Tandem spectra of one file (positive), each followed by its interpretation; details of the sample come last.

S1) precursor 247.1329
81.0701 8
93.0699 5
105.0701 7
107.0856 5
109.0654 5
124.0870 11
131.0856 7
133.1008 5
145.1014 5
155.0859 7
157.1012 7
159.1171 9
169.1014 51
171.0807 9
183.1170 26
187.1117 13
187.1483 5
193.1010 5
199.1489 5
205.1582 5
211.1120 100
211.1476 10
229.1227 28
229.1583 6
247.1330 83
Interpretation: Composition C15H19O3+; not identified further. RT 515 s.
Fragment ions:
- 81.0701 C6H9+ (loss of C9H10O3)
- 93.0699 C7H9+ (loss of C8H10O3)
- 105.0701 C8H9+ (loss of C7H10O3)
- 107.0856 C8H11+ (loss of C7H8O3)
- 109.0654 C7H9O+ (loss of C8H10O2)
- 131.0856 C10H11+ (loss of C5H8O3)
- 133.1008 C10H13+ (loss of C5H6O3)
- 145.1014 C11H13+ (loss of C4H6O3)
- 155.0859 C12H11+ (loss of C3H8O3)
- 157.1012 C12H13+ (loss of C3H6O3)
- 159.1171 C12H15+ (loss of C3H4O3)
- 169.1014 C13H13+ (loss of C2H6O3)
- 171.0807 C12H11O+ (loss of C3H8O2)
- 183.1170 C14H15+ (loss of CH2O2 + H2O)
- 187.1117 C13H15O+ (loss of C2H4O2)
- 193.1010 C15H13+ (loss of 3 H2O)
- 211.1120 C15H15O+ (loss of 2 H2O)
- 229.1227 C15H17O2+ (loss of H2O)
- 247.1330 C15H19O3+ precursor

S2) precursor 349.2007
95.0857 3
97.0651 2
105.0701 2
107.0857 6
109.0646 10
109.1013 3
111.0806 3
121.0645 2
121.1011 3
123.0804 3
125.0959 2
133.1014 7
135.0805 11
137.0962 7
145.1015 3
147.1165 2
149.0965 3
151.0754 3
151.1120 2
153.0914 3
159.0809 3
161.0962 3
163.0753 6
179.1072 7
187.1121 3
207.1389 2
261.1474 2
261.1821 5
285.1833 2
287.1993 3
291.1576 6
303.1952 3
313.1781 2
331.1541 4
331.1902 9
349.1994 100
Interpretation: Composition C20H29O5+; not identified further. RT 498 s.
Fragment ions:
- 95.0857 C7H11+
- 97.0651 C6H9O+
- 105.0701 C8H9+
- 107.0857 C8H11+
- 109.0646 C7H9O+
- 109.1013 C8H13+
- 111.0806 C7H11O+
- 121.0645 C8H9O+
- 121.1011 C9H13+
- 123.0804 C8H11O+
- 125.0959 C8H13O+
- 133.1014 C10H13+
- 135.0805 C9H11O+
- 137.0962 C9H13O+
- 145.1015 C11H13+
- 147.1165 C11H15+
- 149.0965 C10H13O+
- 151.0754 C9H11O2+ (loss of C11H18O3)
- 151.1120 C10H15O+ (loss of C10H14O4)
- 153.0914 C9H13O2+ (loss of C11H16O3)
- 159.0809 C11H11O+ (loss of C9H18O4)
- 161.0962 C11H13O+ (loss of C9H16O4)
- 163.0753 C10H11O2+ (loss of C10H18O3)
- 179.1072 C11H15O2+ (loss of C9H14O3)
- 187.1121 C13H15O+ (loss of C7H14O4)
- 207.1389 C13H19O2+ (loss of C7H10O3)
- 303.1952 C19H27O3+ (loss of CH2O2)
- 331.1902 C20H27O4+ (loss of H2O)
- 349.1994 C20H29O5+ precursor

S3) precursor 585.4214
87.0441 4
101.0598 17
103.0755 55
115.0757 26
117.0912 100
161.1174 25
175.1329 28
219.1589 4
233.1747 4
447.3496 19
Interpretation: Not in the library, but it fragments like PPG (9) (CC(O)COC(C)COC(C)COC(C)COC(C)COC(C)COC(C)COC(C)COC(C)CO) offset by +44.0262 = +C2H4O. 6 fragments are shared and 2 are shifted. Ion C29H61O11+, neutral C29H60O11. The formula is firmer than the structure. RT 503 s.
Fragment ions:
- 101.0598 C5H9O2+
- 103.0755 C5H11O2+
- 115.0757 C6H11O2+
- 117.0912 C6H13O2+
- 161.1174 C8H17O3+
- 175.1329 C9H19O3+
- 219.1589 C11H23O4+
- 233.1747 C12H25O4+

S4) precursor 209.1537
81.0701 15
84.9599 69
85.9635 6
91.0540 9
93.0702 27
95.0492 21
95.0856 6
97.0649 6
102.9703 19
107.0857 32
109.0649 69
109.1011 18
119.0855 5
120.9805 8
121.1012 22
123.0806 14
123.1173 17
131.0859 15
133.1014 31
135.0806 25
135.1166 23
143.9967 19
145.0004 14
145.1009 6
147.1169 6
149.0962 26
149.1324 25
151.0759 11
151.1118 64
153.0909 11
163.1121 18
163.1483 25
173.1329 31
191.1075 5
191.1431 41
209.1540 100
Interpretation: Composition C13H21O2+; not identified further. RT 504 s.
Fragment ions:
- 81.0701 C6H9+ (loss of C7H12O2)
- 91.0540 C7H7+ (loss of C6H14O2)
- 93.0702 C7H9+ (loss of C6H12O2)
- 95.0492 C6H7O+ (loss of C7H14O)
- 95.0856 C7H11+ (loss of C6H10O2)
- 97.0649 C6H9O+ (loss of C7H12O)
- 107.0857 C8H11+ (loss of C5H10O2)
- 109.0649 C7H9O+ (loss of C6H12O)
- 109.1011 C8H13+ (loss of C5H8O2)
- 119.0855 C9H11+ (loss of C4H10O2)
- 121.1012 C9H13+ (loss of C4H8O2)
- 123.0806 C8H11O+ (loss of C5H10O)
- 123.1173 C9H15+ (loss of C4H6O2)
- 131.0859 C10H11+ (loss of C3H10O2)
- 133.1014 C10H13+ (loss of C3H8O2)
- 135.0806 C9H11O+ (loss of C4H10O)
- 135.1166 C10H15+ (loss of C3H6O2)
- 145.1009 C11H13+ (loss of C2H8O2)
- 147.1169 C11H15+ (loss of C2H6O2)
- 149.0962 C10H13O+ (loss of C3H8O)
- 149.1324 C11H17+ (loss of C2H4O2)
- 151.0759 C9H11O2+ (loss of C4H10)
- 151.1118 C10H15O+ (loss of C3H6O)
- 153.0909 C9H13O2+ (loss of C4H8)
- 163.1121 C11H15O+ (loss of C2H6O)
- 163.1483 C12H19+ (loss of CH2O2)
- 173.1329 C13H17+ (loss of 2 H2O)
- 191.1431 C13H19O+ (loss of H2O)
- 209.1540 C13H21O2+ precursor

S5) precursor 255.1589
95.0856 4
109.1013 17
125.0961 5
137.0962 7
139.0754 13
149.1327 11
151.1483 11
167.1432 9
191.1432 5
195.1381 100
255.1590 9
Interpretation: Composition C14H23O4+; not identified further. RT 507 s.
Fragment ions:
- 95.0856 C7H11+ (loss of C7H12O4)
- 109.1013 C8H13+ (loss of C6H10O4)
- 125.0961 C8H13O+ (loss of C6H10O3)
- 137.0962 C9H13O+ (loss of C5H10O3)
- 139.0754 C8H11O2+ (loss of C6H12O2)
- 149.1327 C11H17+ (loss of C3H6O4)
- 151.1483 C11H19+ (loss of C3H4O4)
- 167.1432 C11H19O+ (loss of C3H4O3)
- 191.1432 C13H19O+ (loss of CH2O2 + H2O)
- 195.1381 C12H19O2+ (loss of C2H4O2)
- 255.1590 C14H23O4+ precursor

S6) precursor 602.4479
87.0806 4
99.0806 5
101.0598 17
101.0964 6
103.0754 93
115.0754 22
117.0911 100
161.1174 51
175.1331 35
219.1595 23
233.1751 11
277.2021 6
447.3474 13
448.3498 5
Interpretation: Ion C29H64NO11+, likely [M+NH4]+ of C29H60O11; structure open. RT 506 s.
Fragment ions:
- 87.0806 C5H11O+
- 99.0806 C6H11O+
- 101.0598 C5H9O2+
- 101.0964 C6H13O+
- 103.0754 C5H11O2+
- 115.0754 C6H11O2+
- 117.0911 C6H13O2+
- 161.1174 C8H17O3+
- 175.1331 C9H19O3+
- 219.1595 C11H23O4+
- 233.1751 C12H25O4+
- 277.2021 C14H29O5+

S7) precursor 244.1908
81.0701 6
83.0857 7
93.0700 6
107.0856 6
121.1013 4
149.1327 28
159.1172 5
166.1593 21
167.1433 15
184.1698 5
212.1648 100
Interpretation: Ion C13H26NO3+, likely [M+H]+ of C13H25NO3; structure open. RT 496 s.
Fragment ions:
- 81.0701 C6H9+ (loss of C7H17NO3)
- 83.0857 C6H11+ (loss of C7H15NO3)
- 93.0700 C7H9+ (loss of C6H17NO3)
- 107.0856 C8H11+ (loss of C5H15NO3)
- 121.1013 C9H13+ (loss of C4H13NO3)
- 149.1327 C11H17+ (loss of C2H9NO3)
- 159.1172 C12H15+ (loss of CH11NO3)
- 166.1593 C11H20N+ (loss of C2H6O3)
- 167.1433 C11H19O+ (loss of C2H7NO2)
- 184.1698 C11H22NO+ (loss of C2H4O2)
- 212.1648 C12H22NO2+ (loss of CH4O)

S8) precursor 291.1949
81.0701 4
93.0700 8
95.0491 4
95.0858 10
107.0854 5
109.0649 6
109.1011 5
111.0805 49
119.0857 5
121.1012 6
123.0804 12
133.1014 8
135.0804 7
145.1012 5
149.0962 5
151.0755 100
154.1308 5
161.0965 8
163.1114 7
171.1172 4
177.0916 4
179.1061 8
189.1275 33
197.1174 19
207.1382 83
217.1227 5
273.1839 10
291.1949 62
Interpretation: Composition C18H27O3+; not identified further. RT 507 s.
Fragment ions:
- 81.0701 C6H9+
- 93.0700 C7H9+ (loss of C11H18O3)
- 95.0491 C6H7O+ (loss of C12H20O2)
- 95.0858 C7H11+ (loss of C11H16O3)
- 107.0854 C8H11+ (loss of C10H16O3)
- 109.0649 C7H9O+ (loss of C11H18O2)
- 109.1011 C8H13+ (loss of C10H14O3)
- 111.0805 C7H11O+ (loss of C11H16O2)
- 119.0857 C9H11+ (loss of C9H16O3)
- 121.1012 C9H13+ (loss of C9H14O3)
- 123.0804 C8H11O+ (loss of C10H16O2)
- 133.1014 C10H13+ (loss of C8H14O3)
- 135.0804 C9H11O+ (loss of C9H16O2)
- 145.1012 C11H13+ (loss of C7H14O3)
- 149.0962 C10H13O+ (loss of C8H14O2)
- 151.0755 C9H11O2+ (loss of C9H16O)
- 161.0965 C11H13O+ (loss of C7H14O2)
- 163.1114 C11H15O+ (loss of C7H12O2)
- 171.1172 C13H15+ (loss of C5H12O3)
- 177.0916 C11H13O2+ (loss of C7H14O)
- 179.1061 C11H15O2+ (loss of C7H12O)
- 189.1275 C13H17O+ (loss of C5H10O2)
- 197.1174 C11H17O3+ (loss of C7H10)
- 207.1382 C13H19O2+ (loss of C5H8O)
- 217.1227 C14H17O2+ (loss of C4H10O)
- 291.1949 C18H27O3+ precursor

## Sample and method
Species: Pseudo-nitzschia delicatissima
Instrument: Q-Exactive
Extract: filtered (DOM)
Material: culture dissolved organic matter
Title: Pseudonitzschia Metabolomes
